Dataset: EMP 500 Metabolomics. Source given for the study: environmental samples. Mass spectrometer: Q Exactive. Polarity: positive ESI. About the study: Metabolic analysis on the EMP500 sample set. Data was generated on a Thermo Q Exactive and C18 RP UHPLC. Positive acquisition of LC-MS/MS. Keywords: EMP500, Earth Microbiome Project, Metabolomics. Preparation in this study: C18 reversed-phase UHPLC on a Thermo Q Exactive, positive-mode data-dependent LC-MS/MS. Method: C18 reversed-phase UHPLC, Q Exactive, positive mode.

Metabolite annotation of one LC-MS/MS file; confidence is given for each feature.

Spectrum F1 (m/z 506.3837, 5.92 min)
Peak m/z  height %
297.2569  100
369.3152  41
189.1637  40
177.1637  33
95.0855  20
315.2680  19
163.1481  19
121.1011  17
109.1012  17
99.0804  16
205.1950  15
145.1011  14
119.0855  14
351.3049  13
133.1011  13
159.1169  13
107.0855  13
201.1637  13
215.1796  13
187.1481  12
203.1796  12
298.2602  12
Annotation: Fragments: 369.3152 C26H41O+, 297.2569 C22H33+. Likely formula C30H48O5 ([M+NH4]+, ion C30H52NO5+). Estimated probability 0.99.

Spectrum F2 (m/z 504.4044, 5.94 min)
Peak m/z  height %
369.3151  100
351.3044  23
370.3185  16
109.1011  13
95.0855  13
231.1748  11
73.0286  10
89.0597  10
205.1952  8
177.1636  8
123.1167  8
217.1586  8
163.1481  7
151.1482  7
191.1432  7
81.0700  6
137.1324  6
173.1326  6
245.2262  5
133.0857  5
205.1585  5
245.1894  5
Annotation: Assigned ions: 369.3151 C26H41O+, 231.1748 C16H23O+, 205.1952 C15H25+, 109.1011 C8H13+, 95.0855 C7H11+, 73.0286 C3H5O2+. Likely formula C31H50O4 ([M+NH4]+, ion C31H54NO4+). Estimated probability 0.98.

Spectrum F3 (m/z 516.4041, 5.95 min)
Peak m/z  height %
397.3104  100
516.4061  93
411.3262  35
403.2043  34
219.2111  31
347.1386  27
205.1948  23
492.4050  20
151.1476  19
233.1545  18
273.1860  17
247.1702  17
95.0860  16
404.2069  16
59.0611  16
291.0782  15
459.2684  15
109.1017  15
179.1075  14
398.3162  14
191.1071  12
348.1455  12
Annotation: Fragments: 411.3262 C28H43O2+, 397.3104 C27H41O2+, 233.1545 C15H21O2+, 219.2111 C16H27+, 205.1948 C15H25+, 151.1476 C11H19+. Likely formula C32H50O4 ([M+NH4]+, ion C32H54NO4+). Estimated probability 0.97.

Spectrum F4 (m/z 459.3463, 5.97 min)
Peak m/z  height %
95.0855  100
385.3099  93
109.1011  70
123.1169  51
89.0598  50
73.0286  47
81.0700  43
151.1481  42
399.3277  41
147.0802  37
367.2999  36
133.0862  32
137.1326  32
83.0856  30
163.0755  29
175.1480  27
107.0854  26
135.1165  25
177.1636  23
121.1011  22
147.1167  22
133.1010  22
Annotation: Fragment formulas: 385.3099 C26H41O2+, 95.0855 C7H11+. Composition C29H47O4+; not identified further. Estimated probability 1.00.

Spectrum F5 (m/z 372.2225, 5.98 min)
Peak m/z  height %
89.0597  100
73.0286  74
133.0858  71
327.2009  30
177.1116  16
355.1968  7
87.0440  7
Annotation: Main product ions: 89.0597 C4H9O2+, 73.0286 C3H5O2+. Likely formula C15H30O9 ([M+NH4]+, ion C15H34NO9+). Estimated probability 0.99.
Chance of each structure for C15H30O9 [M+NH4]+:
- O=COCCOCCOCCOCCOCCOCCOCCO (in silico), p=22%
- O=C(O)CCOCCOCCOCCOCCOCCOCCO, p=5%
- other, p=73%
